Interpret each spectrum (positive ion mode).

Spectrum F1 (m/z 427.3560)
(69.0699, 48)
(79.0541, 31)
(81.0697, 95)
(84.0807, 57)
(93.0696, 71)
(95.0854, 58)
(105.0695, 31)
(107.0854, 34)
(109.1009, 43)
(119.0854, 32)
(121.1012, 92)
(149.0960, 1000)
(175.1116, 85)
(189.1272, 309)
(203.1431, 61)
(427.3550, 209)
Composition C29H47O2+; not identified further. Class: Prenol lipids. RT = 6.8 min.
Fragment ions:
69.0699 C5H9+
81.0697 C6H9+
93.0696 C7H9+
95.0854 C7H11+
109.1009 C8H13+
121.1012 C9H13+
149.0960 C10H13O+
175.1116 C12H15O+
189.1272 C13H17O+
203.1431 C14H19O+
427.3550 C29H47O2+ precursor

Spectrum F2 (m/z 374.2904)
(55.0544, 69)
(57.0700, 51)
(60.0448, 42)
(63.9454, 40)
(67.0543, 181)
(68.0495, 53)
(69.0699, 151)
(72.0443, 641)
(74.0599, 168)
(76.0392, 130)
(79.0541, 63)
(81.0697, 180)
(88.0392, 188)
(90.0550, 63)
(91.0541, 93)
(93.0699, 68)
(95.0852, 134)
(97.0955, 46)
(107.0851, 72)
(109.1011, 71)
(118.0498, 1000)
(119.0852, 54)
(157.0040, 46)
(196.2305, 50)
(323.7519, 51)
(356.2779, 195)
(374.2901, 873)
Ion C20H40NO5+, likely [M+H]+ of C20H39NO5; structure open. RT = 6.8 min.
Fragment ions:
55.0544 C4H7+
57.0700 C4H9+
60.0448 C2H6NO+
67.0543 C5H7+
68.0495 C4H6N+
69.0699 C5H9+
72.0443 C3H6NO+
74.0599 C3H8NO+
76.0392 C2H6NO2+
79.0541 C6H7+
81.0697 C6H9+
88.0392 C3H6NO2+
90.0550 C3H8NO2+
91.0541 C7H7+
93.0699 C7H9+
95.0852 C7H11+
107.0851 C8H11+
109.1011 C8H13+
118.0498 C4H8NO3+
119.0852 C9H11+
356.2779 C20H38NO4+ loss of H2O
374.2901 C20H40NO5+ precursor

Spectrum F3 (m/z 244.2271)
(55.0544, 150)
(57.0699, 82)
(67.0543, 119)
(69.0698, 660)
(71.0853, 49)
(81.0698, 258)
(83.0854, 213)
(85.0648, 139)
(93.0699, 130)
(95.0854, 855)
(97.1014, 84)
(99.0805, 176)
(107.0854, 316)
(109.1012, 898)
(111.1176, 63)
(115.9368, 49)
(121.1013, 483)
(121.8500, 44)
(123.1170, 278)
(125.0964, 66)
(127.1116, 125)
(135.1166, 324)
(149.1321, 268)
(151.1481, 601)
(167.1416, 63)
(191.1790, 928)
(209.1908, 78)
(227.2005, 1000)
Composition C14H30NO2+; not identified further. RT = 6.8 min.
Fragment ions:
55.0544 C4H7+
57.0699 C4H9+
67.0543 C5H7+
69.0698 C5H9+
71.0853 C5H11+
81.0698 C6H9+
83.0854 C6H11+
85.0648 C5H9O+
93.0699 C7H9+
95.0854 C7H11+
97.1014 C7H13+
99.0805 C6H11O+
107.0854 C8H11+
109.1012 C8H13+
111.1176 C8H15+
121.1013 C9H13+
123.1170 C9H15+
125.0964 C8H13O+
127.1116 C8H15O+
149.1321 C11H17+ loss of C3H13NO2
151.1481 C11H19+ loss of C3H11NO2
191.1790 C14H23+ loss of 2 H2O + NH3
209.1908 C14H25O+ loss of H2O + NH3
227.2005 C14H27O2+ loss of NH3

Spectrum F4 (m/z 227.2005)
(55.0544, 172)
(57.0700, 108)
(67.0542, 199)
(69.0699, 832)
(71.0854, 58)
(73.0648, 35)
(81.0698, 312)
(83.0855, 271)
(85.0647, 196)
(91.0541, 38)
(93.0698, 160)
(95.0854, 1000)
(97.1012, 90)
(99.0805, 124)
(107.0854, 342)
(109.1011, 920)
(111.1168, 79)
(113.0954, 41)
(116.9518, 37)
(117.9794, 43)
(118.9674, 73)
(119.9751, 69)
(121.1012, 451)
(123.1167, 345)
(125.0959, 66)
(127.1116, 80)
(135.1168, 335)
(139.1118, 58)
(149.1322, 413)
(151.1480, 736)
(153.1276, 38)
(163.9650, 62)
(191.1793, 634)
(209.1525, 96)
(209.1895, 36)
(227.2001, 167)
Composition C14H27O2+; not identified further. RT = 6.9 min.
Fragment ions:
55.0544 C4H7+
57.0700 C4H9+
67.0542 C5H7+
69.0699 C5H9+
71.0854 C5H11+
81.0698 C6H9+
83.0855 C6H11+
85.0647 C5H9O+
93.0698 C7H9+
95.0854 C7H11+
97.1012 C7H13+
99.0805 C6H11O+
107.0854 C8H11+
109.1011 C8H13+
111.1168 C8H15+
113.0954 C7H13O+
121.1012 C9H13+
123.1167 C9H15+
125.0959 C8H13O+
127.1116 C8H15O+
139.1118 C9H15O+ loss of C5H12O
149.1322 C11H17+ loss of C3H10O2
151.1480 C11H19+ loss of C3H8O2
191.1793 C14H23+ loss of 2 H2O
227.2001 C14H27O2+ precursor

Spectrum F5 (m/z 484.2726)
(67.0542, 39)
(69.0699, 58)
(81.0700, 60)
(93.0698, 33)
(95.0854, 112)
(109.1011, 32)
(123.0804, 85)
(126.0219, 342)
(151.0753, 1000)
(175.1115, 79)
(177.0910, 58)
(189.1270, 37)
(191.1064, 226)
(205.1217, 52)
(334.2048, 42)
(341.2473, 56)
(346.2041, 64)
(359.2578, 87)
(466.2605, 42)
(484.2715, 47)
Ion C25H42NO6S+, likely [M+H]+ of C25H41NO6S; structure open. Class: Prenol lipids. RT = 7.0 min.
Possible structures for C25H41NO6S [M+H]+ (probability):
Cc1c(O)cc2c(c1C)OC(C)(CCCC(C)CCCC(C)C(=O)NCCS(=O)(=O)O)CC2 (in silico) 20%
not listed 80%
Fragment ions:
69.0699 C5H9+
81.0700 C6H9+
95.0854 C7H11+
123.0804 C8H11O+
126.0219 C2H8NO3S+
151.0753 C9H11O2+
175.1115 C12H15O+
177.0910 C11H13O2+
191.1064 C12H15O2+
205.1217 C13H17O2+
334.2048 C16H32NO4S+
341.2473 C23H33O2+
346.2041 C17H32NO4S+
359.2578 C23H35O3+
466.2605 C25H40NO5S+ loss of H2O
484.2715 C25H42NO6S+ precursor

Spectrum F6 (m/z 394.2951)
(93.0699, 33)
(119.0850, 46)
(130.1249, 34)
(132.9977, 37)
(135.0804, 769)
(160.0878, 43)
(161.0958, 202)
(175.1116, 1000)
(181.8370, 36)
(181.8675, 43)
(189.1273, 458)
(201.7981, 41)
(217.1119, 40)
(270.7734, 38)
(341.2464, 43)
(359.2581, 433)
Best ion formula, uncertain: C23H40NO4+. RT = 7.0 min.
Fragment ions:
119.0850 C9H11+
135.0804 C9H11O+
161.0958 C11H13O+
175.1116 C12H15O+
189.1273 C13H17O+
341.2464 C23H33O2+ loss of 2 H2O + NH3
359.2581 C23H35O3+ loss of H2O + NH3

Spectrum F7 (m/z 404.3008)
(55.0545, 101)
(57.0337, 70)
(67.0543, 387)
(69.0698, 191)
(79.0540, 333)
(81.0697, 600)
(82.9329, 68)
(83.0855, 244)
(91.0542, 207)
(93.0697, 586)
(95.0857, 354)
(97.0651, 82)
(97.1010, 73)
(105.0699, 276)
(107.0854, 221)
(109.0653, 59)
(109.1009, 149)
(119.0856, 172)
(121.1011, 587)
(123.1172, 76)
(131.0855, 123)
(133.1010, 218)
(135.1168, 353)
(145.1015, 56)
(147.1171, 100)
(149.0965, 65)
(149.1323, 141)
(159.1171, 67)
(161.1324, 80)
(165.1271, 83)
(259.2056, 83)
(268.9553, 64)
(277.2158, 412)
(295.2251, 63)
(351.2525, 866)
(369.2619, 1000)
Ion C21H42NO6+, likely [M+NH4]+ of C21H38O6; structure open. RT = 7.0 min.
Fragment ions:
55.0545 C4H7+
57.0337 C3H5O+
67.0543 C5H7+
69.0698 C5H9+
79.0540 C6H7+
81.0697 C6H9+
83.0855 C6H11+
91.0542 C7H7+
93.0697 C7H9+
95.0857 C7H11+
97.0651 C6H9O+
97.1010 C7H13+
105.0699 C8H9+
107.0854 C8H11+
109.0653 C7H9O+
109.1009 C8H13+
119.0856 C9H11+
121.1011 C9H13+
123.1172 C9H15+
131.0855 C10H11+
133.1010 C10H13+
135.1168 C10H15+
145.1015 C11H13+
147.1171 C11H15+
149.0965 C10H13O+
149.1323 C11H17+
159.1171 C12H15+
161.1324 C12H17+
165.1271 C11H17O+
259.2056 C18H27O+
277.2158 C18H29O2+
351.2525 C21H35O4+ loss of 2 H2O + NH3
369.2619 C21H37O5+ loss of H2O + NH3

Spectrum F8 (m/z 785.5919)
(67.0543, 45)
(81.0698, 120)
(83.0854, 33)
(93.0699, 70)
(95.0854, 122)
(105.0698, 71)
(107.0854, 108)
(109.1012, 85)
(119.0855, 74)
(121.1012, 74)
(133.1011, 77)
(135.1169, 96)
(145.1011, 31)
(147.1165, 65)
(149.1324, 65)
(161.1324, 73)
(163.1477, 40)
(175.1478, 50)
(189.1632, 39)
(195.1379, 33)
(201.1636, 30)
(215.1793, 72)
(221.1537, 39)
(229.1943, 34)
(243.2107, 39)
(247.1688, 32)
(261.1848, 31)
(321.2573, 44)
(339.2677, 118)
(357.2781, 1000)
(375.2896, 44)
Composition C48H81O8+; not identified further. RT = 7.0 min.
Possible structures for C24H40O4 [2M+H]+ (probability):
Deoxycholic acid, CC(CCC(=O)O)C1CCC2C3CCC4CC(O)CCC4(C)C3CC(O)C12C 30%
ChenoDeoxyCholic acid, CC(CCC(=O)O)C1CCC2C3C(O)CC4CC(O)CCC4(C)C3CCC12C 4%
not listed 66%
Fragment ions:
67.0543 C5H7+
81.0698 C6H9+
93.0699 C7H9+
95.0854 C7H11+
105.0698 C8H9+
107.0854 C8H11+
109.1012 C8H13+
119.0855 C9H11+
121.1012 C9H13+
133.1011 C10H13+
135.1169 C10H15+
147.1165 C11H15+
149.1324 C11H17+
161.1324 C12H17+
163.1477 C12H19+
175.1478 C13H19+
215.1793 C16H23+
321.2573 C24H33+
339.2677 C24H35O+
357.2781 C24H37O2+
375.2896 C24H39O3+

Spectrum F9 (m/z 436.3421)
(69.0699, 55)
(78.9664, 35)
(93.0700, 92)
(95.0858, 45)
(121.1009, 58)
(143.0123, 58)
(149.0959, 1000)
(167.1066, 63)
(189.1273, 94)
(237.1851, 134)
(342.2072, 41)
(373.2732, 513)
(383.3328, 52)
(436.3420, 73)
Composition C26H46NO4+; not identified further. RT = 7.1 min.
Fragment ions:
69.0699 C5H9+
93.0700 C7H9+
95.0858 C7H11+
121.1009 C9H13+
149.0959 C10H13O+
167.1066 C10H15O2+
189.1273 C13H17O+
237.1851 C15H25O2+
373.2732 C24H37O3+ loss of C2H9NO
436.3420 C26H46NO4+ precursor

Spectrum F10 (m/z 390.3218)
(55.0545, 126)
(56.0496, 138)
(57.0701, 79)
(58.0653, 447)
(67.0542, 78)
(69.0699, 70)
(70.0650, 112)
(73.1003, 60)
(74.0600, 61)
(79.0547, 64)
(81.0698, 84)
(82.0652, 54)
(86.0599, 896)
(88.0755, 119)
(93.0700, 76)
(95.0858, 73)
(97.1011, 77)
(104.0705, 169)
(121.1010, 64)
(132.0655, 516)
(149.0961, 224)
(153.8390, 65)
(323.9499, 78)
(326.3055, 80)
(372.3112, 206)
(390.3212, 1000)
Ion C21H44NO5+, likely [M+H]+ of C21H43NO5; structure open. RT = 7.1 min.
Fragment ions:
55.0545 C4H7+
56.0496 C3H6N+
57.0701 C4H9+
58.0653 C3H8N+
67.0542 C5H7+
69.0699 C5H9+
70.0650 C4H8N+
73.1003 C5H13+
74.0600 C3H8NO+
79.0547 C6H7+
81.0698 C6H9+
82.0652 C5H8N+
86.0599 C4H8NO+
88.0755 C4H10NO+
93.0700 C7H9+
95.0858 C7H11+
97.1011 C7H13+
104.0705 C4H10NO2+
121.1010 C9H13+
132.0655 C5H10NO3+
149.0961 C10H13O+
326.3055 C20H40NO2+ loss of CH2O2 + H2O
372.3112 C21H42NO4+ loss of H2O
390.3212 C21H44NO5+ precursor

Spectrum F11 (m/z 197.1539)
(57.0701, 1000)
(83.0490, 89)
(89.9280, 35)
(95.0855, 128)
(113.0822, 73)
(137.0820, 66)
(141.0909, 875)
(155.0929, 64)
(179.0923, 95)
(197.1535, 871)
Ion C12H21O2+, likely [M+H]+ of C12H20O2; structure open. RT = 7.1 min.
Possible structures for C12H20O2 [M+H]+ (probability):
2-tert-butyl-5,5-dimethylcyclohexane-1,3-dione, CC1(C)CC(=O)C(C(C)(C)C)C(=O)C1 44%
5,5-dimethyl-3-(2-methylpropoxy)cyclohex-2-en-1-one, CC(C)COC1=CC(=O)CC(C)(C)C1 6%
not listed 50%
Fragment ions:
57.0701 C4H9+
83.0490 C5H7O+
95.0855 C7H11+
141.0909 C8H13O2+ loss of C4H8
197.1535 C12H21O2+ precursor

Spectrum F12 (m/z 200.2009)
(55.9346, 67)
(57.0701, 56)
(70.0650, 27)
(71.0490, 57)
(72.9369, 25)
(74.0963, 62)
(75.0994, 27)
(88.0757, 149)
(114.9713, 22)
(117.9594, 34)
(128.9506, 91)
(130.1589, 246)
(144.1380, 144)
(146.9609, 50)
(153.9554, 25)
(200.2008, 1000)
Ion C12H26NO+, likely [M+H]+ of C12H25NO; structure open. RT = 7.1 min.
Possible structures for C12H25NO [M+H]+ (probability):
N,N-dibutylbutanamide, CCCCN(CCCC)C(=O)CCC 47%
not listed 53%
Fragment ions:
57.0701 C4H9+
70.0650 C4H8N+
71.0490 C4H7O+
74.0963 C4H12N+
88.0757 C4H10NO+
130.1589 C8H20N+ loss of C4H6O
144.1380 C8H18NO+ loss of C4H8
200.2008 C12H26NO+ precursor

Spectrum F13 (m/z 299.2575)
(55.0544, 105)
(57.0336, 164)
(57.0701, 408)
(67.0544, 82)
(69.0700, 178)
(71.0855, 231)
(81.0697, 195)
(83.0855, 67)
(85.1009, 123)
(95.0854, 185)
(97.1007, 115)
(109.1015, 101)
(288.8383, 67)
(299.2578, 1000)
Composition C18H35O3+; not identified further. Class: Glycerolipids. RT = 7.1 min.
Fragment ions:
55.0544 C4H7+
57.0336 C3H5O+
57.0701 C4H9+
67.0544 C5H7+
69.0700 C5H9+
71.0855 C5H11+
81.0697 C6H9+
83.0855 C6H11+
85.1009 C6H13+
95.0854 C7H11+
97.1007 C7H13+
109.1015 C8H13+
299.2578 C18H35O3+ precursor

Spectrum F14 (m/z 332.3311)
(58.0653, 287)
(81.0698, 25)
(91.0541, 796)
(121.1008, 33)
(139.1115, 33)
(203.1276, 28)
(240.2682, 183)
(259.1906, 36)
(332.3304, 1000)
Composition C23H42N+; not identified further. Class: Benzene and substituted derivatives. RT = 7.2 min.
Fragment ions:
58.0653 C3H8N+
91.0541 C7H7+
121.1008 C9H13+
240.2682 C16H34N+ loss of C7H8
332.3304 C23H42N+ precursor

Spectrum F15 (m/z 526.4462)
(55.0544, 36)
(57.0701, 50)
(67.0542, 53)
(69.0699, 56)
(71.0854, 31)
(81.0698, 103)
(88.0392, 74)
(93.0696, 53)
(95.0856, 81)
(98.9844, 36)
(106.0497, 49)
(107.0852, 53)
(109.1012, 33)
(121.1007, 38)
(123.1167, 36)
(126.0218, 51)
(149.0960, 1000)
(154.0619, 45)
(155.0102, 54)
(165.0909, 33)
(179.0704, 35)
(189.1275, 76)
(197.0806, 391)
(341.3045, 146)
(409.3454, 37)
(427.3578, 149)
The ion is best explained as C31H60NO5+. RT = 7.2 min.
Fragment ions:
57.0701 C4H9+
67.0542 C5H7+
69.0699 C5H9+
81.0698 C6H9+
93.0696 C7H9+
95.0856 C7H11+
107.0852 C8H11+
149.0960 C10H13O+
189.1275 C13H17O+
197.0806 C10H13O4+
341.3045 C21H41O3+
427.3578 C29H47O2+ loss of C2H13NO3

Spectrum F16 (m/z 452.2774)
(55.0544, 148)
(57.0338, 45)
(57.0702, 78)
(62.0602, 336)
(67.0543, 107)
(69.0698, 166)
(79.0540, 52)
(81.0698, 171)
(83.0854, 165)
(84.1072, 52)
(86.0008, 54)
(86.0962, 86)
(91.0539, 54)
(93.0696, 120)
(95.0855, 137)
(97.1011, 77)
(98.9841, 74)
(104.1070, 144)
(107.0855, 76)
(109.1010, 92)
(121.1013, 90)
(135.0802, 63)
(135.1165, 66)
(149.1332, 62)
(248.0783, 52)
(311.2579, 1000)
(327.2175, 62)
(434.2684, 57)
Lipid: LPE 16:1 (C21H42NO7P, [M+H]+). RT = 7.2 min.
Fragment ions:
55.0544 C4H7+
57.0338 C3H5O+
57.0702 C4H9+
62.0602 C2H8NO+
67.0543 C5H7+
69.0698 C5H9+
79.0540 C6H7+
81.0698 C6H9+
83.0854 C6H11+
91.0539 C7H7+
93.0696 C7H9+
95.0855 C7H11+
97.1011 C7H13+
98.9841 H4O4P+
107.0855 C8H11+
109.1010 C8H13+
121.1013 C9H13+
135.0802 C9H11O+
135.1165 C10H15+
149.1332 C11H17+
311.2579 C19H35O3+
434.2684 C21H41NO6P+ loss of H2O

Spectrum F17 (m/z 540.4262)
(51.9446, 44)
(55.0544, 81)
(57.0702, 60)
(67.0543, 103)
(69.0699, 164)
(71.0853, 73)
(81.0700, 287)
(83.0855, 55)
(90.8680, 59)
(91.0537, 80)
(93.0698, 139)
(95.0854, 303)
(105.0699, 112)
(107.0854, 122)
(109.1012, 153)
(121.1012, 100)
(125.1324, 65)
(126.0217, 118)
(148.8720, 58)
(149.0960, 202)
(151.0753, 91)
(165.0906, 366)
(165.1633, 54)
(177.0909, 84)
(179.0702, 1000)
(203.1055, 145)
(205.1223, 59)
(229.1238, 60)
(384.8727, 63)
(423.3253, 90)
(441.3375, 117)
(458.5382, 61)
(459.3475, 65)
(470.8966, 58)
Composition C31H58NO6+; not identified further. RT = 7.2 min.
Fragment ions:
55.0544 C4H7+
57.0702 C4H9+
67.0543 C5H7+
69.0699 C5H9+
71.0853 C5H11+
81.0700 C6H9+
83.0855 C6H11+
91.0537 C7H7+
93.0698 C7H9+
95.0854 C7H11+
105.0699 C8H9+
107.0854 C8H11+
109.1012 C8H13+
121.1012 C9H13+
125.1324 C9H17+
149.0960 C10H13O+
151.0753 C9H11O2+
165.0906 C10H13O2+
165.1633 C12H21+
177.0909 C11H13O2+
179.0702 C10H11O3+
205.1223 C13H17O2+
423.3253 C29H43O2+
441.3375 C29H45O3+ loss of C2H13NO3
459.3475 C29H47O4+ loss of C2H11NO2

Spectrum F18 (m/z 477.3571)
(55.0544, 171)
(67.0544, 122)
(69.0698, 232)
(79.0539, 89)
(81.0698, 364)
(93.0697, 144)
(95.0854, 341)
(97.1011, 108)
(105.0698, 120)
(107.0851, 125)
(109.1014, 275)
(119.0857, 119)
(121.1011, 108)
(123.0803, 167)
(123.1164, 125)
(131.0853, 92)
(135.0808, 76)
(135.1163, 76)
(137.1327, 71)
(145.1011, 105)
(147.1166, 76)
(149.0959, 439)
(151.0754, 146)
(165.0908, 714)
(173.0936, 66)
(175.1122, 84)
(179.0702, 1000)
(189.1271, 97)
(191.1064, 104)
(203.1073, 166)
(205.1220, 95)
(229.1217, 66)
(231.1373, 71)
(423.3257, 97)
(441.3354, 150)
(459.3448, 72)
Composition C29H49O5+; not identified further. Class: Prenol lipids. RT = 7.2 min.
Fragment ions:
55.0544 C4H7+
67.0544 C5H7+
69.0698 C5H9+
79.0539 C6H7+
81.0698 C6H9+
93.0697 C7H9+
95.0854 C7H11+
97.1011 C7H13+
105.0698 C8H9+
107.0851 C8H11+
109.1014 C8H13+
119.0857 C9H11+
121.1011 C9H13+
123.0803 C8H11O+
123.1164 C9H15+
131.0853 C10H11+
135.0808 C9H11O+
135.1163 C10H15+
137.1327 C10H17+
145.1011 C11H13+
147.1166 C11H15+
149.0959 C10H13O+
151.0754 C9H11O2+
165.0908 C10H13O2+
175.1122 C12H15O+
179.0702 C10H11O3+
189.1271 C13H17O+
191.1064 C12H15O2+
203.1073 C13H15O2+
205.1220 C13H17O2+
229.1217 C15H17O2+
231.1373 C15H19O2+
423.3257 C29H43O2+ loss of 3 H2O
441.3354 C29H45O3+ loss of 2 H2O
459.3448 C29H47O4+ loss of H2O

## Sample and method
Organism or sample type: Mus musculus
MS platform: Q Exactive
Study: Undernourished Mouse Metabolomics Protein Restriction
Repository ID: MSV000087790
